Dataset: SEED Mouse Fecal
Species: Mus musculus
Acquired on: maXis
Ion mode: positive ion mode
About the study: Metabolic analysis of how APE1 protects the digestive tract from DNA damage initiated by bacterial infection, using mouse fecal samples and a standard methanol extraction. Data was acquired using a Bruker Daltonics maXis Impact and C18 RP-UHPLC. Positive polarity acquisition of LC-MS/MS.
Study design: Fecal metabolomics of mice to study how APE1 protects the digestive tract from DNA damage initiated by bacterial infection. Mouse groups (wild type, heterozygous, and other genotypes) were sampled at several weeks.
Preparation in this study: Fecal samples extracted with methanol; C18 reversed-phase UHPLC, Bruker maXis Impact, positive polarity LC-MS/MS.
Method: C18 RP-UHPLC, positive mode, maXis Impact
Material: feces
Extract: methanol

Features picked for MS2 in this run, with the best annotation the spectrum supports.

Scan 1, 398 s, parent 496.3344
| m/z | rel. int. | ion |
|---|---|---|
| 184.072 | 100 | C5H15NO4P+ |
| 104.107 | 23 | C5H14NO+ |
| 496.334 | 12 | precursor |
| 124.999 | 7 | C2H6O4P+ |
| 185.075 | 6 |  |
| 86.096 | 6 | C5H12N+ |
| 313.270 | 4 | C19H37O3+ |
| 478.322 | 4 |  |
| 155.009 | 3 |  |
What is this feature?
[M+H]+ of LPC 16:0, C24H50NO7P (rule-based lipid annotation). Branching and the place of the chain on the backbone are not determined.

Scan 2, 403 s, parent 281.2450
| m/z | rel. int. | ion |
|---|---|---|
| 95.085 | 100 | C7H11+ |
| 81.070 | 62 | C6H9+ |
| 133.099 | 50 | C10H13+ |
| 109.101 | 47 | C8H13+ |
| 135.115 | 44 | C10H15+ |
| 107.085 | 39 | C8H11+ |
| 93.070 | 38 | C7H9+ |
| 83.086 | 36 | C6H11+ |
| 119.085 | 36 | C9H11+ |
| 173.130 | 35 |  |
| 121.100 | 34 | C9H13+ |
| 105.069 | 32 | C8H9+ |
| 79.054 | 32 | C6H7+ |
| 91.054 | 30 | C7H7+ |
| 149.132 | 29 | C11H17+ |
| 147.116 | 28 | C11H15+ |
| 123.081 | 24 | C8H11O+ |
| 123.116 | 22 | C9H15+ |
| 175.146 | 22 |  |
| 189.163 | 21 |  |
| 67.055 | 19 | C5H7+ |
| 97.100 | 18 | C7H13+ |
Which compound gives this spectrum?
Ion formula C18H33O2+; adduct and structure open. Likely class: Fatty Acyls. (p = 1.00)

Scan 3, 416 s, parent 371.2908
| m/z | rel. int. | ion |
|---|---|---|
| 147.115 | 100 | C11H15+ |
| 371.290 | 99 | precursor |
| 135.116 | 96 | C10H15+ |
| 161.132 | 82 | C12H17+ |
| 149.131 | 73 | C11H17+ |
| 121.100 | 71 | C9H13+ |
| 133.100 | 71 | C10H13+ |
| 215.177 | 68 | C16H23+ |
| 109.100 | 66 | C8H13+ |
| 95.086 | 65 | C7H11+ |
| 201.163 | 60 | C15H21+ |
| 159.115 | 54 | C12H15+ |
| 163.146 | 53 | C12H19+ |
| 119.084 | 53 | C9H11+ |
| 107.085 | 53 | C8H11+ |
| 175.147 | 48 | C13H19+ |
| 173.132 | 39 | C13H17+ |
| 187.147 | 39 | C14H19+ |
| 145.100 | 38 | C11H13+ |
| 149.096 | 37 | C10H13O+ |
| 105.069 | 37 | C8H9+ |
| 275.198 | 35 | C18H27O2+ (C7H12 lost) |
Best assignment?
Ion formula C25H39O2+; adduct and structure open. Likely class: Steroids and steroid derivatives. (p = 1.00)

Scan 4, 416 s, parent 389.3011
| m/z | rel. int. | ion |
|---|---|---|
| 371.290 | 100 | C25H39O2+ (H2O lost) |
| 147.116 | 56 | C11H15+ |
| 135.116 | 50 | C10H15+ |
| 215.177 | 50 | C16H23+ |
| 149.131 | 45 | C11H17+ |
| 161.131 | 43 | C12H17+ |
| 133.100 | 38 | C10H13+ |
| 175.147 | 37 | C13H19+ |
| 121.101 | 36 | C9H13+ |
| 107.085 | 32 | C8H11+ |
| 201.162 | 28 | C15H21+ |
| 95.085 | 27 | C7H11+ |
| 372.294 | 27 |  |
| 109.101 | 26 | C8H13+ |
| 261.182 | 26 | C17H25O2+ |
| 159.115 | 26 | C12H15+ |
| 119.085 | 26 | C9H11+ |
| 229.193 | 25 | C17H25+ |
| 321.254 | 25 | C24H33+ (CH8O3 lost) |
| 187.146 | 24 | C14H19+ |
| 339.265 | 24 | C24H35O+ (CH6O2 lost) |
| 163.147 | 23 | C12H19+ |
What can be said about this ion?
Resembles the [M+H-H2O]+ spectrum of Hyodeoxycholic acid (CC(CCC(=O)O)C1CCC2C3CC(O)C4CC(O)CCC4(C)C3CCC12C, m/z 375.2894); the precursor differs by +CH2. (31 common, 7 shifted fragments) That gives C25H41O3+. Reads as one more CH2 (methylated form or homolog). The scaffold is a hypothesis.

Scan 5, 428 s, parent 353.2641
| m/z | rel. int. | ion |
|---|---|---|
| 307.260 | 100 | C20H35O2+ (CH2O2 lost) |
| 335.252 | 60 |  |
| 293.134 | 17 |  |
| 223.168 | 17 | C14H23O2+ |
| 123.043 | 16 | C7H7O2+ |
| 195.137 | 16 | C12H19O2+ |
| 125.094 | 13 | C8H13O+ |
| 308.260 | 13 |  |
| 97.064 | 13 | C6H9O+ |
| 123.079 | 12 | C8H11O+ |
| 107.085 | 12 | C8H11+ |
| 237.184 | 11 | C15H25O2+ |
| 183.139 | 10 | C11H19O2+ |
| 121.100 | 10 | C9H13+ |
| 181.123 | 10 | C11H17O2+ |
| 251.201 | 9 | C16H27O2+ |
| 109.100 | 8 | C8H13+ |
| 295.153 | 8 |  |
| 125.057 | 7 |  |
| 93.070 | 7 | C7H9+ |
| 111.113 | 7 |  |
| 151.071 | 7 |  |
Annotation?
C21H37O4+; most likely C21H36O4 as [M+H]+. No structure assigned. (p = 0.94)

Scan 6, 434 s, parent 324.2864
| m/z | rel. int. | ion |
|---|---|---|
| 95.085 | 100 | C7H11+ |
| 81.070 | 83 | C6H9+ |
| 306.275 | 60 | C20H36NO+ (H2O lost) |
| 109.101 | 56 | C8H13+ |
| 93.070 | 29 | C7H9+ |
| 307.261 | 29 | C20H35O2+ (NH3 lost) |
| 67.055 | 29 | C5H7+ |
| 119.085 | 28 | C9H11+ |
| 107.086 | 26 | C8H11+ |
| 79.054 | 26 | C6H7+ |
| 133.101 | 23 | C10H13+ |
| 91.055 | 22 | C7H7+ |
| 105.070 | 20 | C8H9+ |
| 121.100 | 19 | C9H13+ |
| 69.070 | 17 | C5H9+ |
| 135.116 | 16 | C10H15+ |
| 123.115 | 15 | C9H15+ |
| 62.061 | 15 | C2H8NO+ |
| 161.132 | 14 | C12H17+ |
| 97.101 | 13 | C7H13+ |
| 147.115 | 12 | C11H15+ |
| 263.233 | 12 | C18H31O+ (C2H7NO lost) |
What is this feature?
Ion formula C20H38NO2+; adduct and structure open. (p = 1.00)

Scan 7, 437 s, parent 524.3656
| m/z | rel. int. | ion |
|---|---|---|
| 184.072 | 100 | C5H15NO4P+ |
| 104.107 | 22 | C5H14NO+ |
| 524.365 | 20 | precursor |
| 185.075 | 6 |  |
| 341.302 | 5 | C21H41O3+ |
| 506.353 | 5 | C26H53NO6P+ (H2O lost) |
| 124.999 | 4 |  |
| 86.096 | 3 |  |
| 123.041 | 3 |  |
Annotation?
LPC 18:0, C26H54NO7P, [M+H]+; lysophosphatidylcholine by its class-specific fragments. The spectrum gives chain length, not branching or attachment site.

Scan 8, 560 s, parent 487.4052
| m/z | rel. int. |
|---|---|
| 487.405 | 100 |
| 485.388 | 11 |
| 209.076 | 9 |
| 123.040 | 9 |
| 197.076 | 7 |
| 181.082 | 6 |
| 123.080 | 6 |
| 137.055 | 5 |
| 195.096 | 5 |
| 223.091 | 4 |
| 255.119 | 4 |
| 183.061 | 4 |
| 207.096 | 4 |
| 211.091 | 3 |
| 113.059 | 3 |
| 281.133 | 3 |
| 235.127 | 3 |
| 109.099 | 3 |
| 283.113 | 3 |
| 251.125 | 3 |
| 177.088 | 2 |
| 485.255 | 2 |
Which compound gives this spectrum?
Unassigned.

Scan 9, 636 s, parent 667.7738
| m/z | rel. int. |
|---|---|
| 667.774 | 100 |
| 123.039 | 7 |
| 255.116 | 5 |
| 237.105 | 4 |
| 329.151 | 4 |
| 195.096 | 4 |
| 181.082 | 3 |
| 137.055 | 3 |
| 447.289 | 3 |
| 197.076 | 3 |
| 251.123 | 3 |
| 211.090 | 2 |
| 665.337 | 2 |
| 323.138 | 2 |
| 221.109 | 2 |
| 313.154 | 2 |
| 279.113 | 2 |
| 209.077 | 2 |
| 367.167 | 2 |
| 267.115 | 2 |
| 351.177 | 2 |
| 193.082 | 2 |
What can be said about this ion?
No annotation.

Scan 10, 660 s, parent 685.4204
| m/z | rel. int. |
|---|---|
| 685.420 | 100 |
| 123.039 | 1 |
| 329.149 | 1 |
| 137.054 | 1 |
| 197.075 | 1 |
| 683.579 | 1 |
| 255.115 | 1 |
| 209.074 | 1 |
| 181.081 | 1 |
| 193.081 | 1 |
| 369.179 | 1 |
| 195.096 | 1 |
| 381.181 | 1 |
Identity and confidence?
Unassigned.

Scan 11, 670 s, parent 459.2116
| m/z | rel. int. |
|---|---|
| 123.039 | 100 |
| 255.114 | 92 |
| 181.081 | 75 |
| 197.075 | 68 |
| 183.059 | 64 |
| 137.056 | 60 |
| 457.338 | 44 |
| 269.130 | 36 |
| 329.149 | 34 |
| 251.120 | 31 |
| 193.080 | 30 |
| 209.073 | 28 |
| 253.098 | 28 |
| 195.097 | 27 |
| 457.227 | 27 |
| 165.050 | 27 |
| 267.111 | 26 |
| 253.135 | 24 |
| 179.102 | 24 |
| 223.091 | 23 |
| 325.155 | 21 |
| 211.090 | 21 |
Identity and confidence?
No annotation.

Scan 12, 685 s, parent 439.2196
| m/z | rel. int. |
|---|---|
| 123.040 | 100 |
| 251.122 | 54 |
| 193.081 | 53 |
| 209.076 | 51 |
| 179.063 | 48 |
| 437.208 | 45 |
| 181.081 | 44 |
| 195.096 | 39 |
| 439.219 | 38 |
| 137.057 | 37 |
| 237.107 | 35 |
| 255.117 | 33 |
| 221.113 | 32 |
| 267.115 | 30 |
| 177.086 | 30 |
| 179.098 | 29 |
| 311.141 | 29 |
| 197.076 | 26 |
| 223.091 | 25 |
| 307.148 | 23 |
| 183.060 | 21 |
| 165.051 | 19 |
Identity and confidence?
No confident match or formula.

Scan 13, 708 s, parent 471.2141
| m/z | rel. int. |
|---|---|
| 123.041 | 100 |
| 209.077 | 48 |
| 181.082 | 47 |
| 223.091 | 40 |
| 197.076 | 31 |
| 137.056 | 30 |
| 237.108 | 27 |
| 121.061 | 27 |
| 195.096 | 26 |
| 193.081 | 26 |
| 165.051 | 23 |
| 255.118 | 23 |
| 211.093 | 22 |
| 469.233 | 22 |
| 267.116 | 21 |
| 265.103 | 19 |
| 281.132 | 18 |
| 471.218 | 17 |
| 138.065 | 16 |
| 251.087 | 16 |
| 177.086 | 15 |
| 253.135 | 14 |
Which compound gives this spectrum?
Unknown.

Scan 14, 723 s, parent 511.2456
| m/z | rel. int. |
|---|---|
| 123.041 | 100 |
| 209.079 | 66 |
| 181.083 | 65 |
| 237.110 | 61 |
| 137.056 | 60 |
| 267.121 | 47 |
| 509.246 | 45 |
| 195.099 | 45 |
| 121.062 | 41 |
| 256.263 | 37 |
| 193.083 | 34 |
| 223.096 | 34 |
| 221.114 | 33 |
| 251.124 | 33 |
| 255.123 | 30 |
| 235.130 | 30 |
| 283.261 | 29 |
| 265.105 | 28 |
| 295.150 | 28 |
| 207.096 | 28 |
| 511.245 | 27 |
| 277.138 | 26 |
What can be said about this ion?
Unknown.

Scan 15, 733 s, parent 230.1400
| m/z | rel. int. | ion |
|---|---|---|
| 230.140 | 100 | precursor |
| 124.087 | 59 | C6H10N3+ |
| 148.087 | 42 | C8H10N3+ (C4H6N2 lost) |
| 107.061 | 39 | C6H7N2+ |
| 149.082 | 24 | C7H9N4+ (C5H7N lost) |
| 189.115 | 22 |  |
| 125.088 | 7 |  |
| 118.967 | 6 |  |
| 172.089 | 6 |  |
| 108.063 | 3 |  |
What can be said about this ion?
Ion formula C12H16N5+; adduct and structure open. Likely class: Diazines. (p = 1.00)
